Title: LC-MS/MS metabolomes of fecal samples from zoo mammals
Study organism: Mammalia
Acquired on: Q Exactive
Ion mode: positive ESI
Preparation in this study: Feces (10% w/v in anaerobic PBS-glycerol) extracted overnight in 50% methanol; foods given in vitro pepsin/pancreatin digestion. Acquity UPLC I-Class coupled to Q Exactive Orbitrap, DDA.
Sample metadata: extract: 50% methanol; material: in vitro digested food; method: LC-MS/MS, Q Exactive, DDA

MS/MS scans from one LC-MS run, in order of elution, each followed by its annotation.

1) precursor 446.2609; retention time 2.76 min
msms = [(70.0652, 331, "C4H8N+"), (86.0964, 1000, "C5H12N+"), (133.0608, 307, "C4H9N2O3+"), (160.0791, 99), (173.1285, 204, "C8H17N2O2+"), (183.1127, 52, "C9H15N2O2+"), (201.1233, 180, "C9H17N2O3+"), (205.1008, 48, "C16H13+"), (215.1390, 561, "C10H19N2O3+"), (229.1183, 51, "C10H17N2O4+"), (246.1447, 80, "C10H20N3O4+")]
What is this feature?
Likely formula C19H35N5O7 ([M+H]+, ion C19H36N5O7+). Confidence 0.95.

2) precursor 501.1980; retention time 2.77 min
msms = [(86.0964, 31), (120.0808, 524, "C8H10N+"), (136.0757, 1000, "C8H10NO+"), (191.0660, 49, "C6H11N2O5+"), (235.1074, 49, "C12H15N2O3+"), (263.1024, 75, "C13H15N2O4+"), (283.1438, 340, "C17H19N2O2+")]
What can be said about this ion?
Likely formula C24H28N4O8 ([M+H]+, ion C24H29N4O8+). Class: Polypeptides. Confidence 1.00.
Candidates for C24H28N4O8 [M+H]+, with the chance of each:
NC(Cc1ccc(O)cc1)C(=O)NC(Cc1ccccc1)C(=O)NC(CC(=O)O)C(=O)NCC(=O)O (in silico), p=23%
not listed, p=77%

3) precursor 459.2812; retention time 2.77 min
msms = [(70.0652, 53, "C4H8N+"), (72.0808, 851, "C4H10N+"), (86.0964, 595, "C5H12N+"), (120.0807, 40, "C8H10N+"), (136.0758, 46, "C8H10NO+"), (148.0604, 439, "C5H10NO4+"), (185.1648, 1000, "C10H21N2O+"), (186.1687, 39), (213.1596, 654, "C11H21N2O2+"), (229.1178, 32), (247.1286, 533, "C10H19N2O5+")]
What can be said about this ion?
The ion is C21H39N4O7+. Class: Polypeptides. Confidence 1.00.
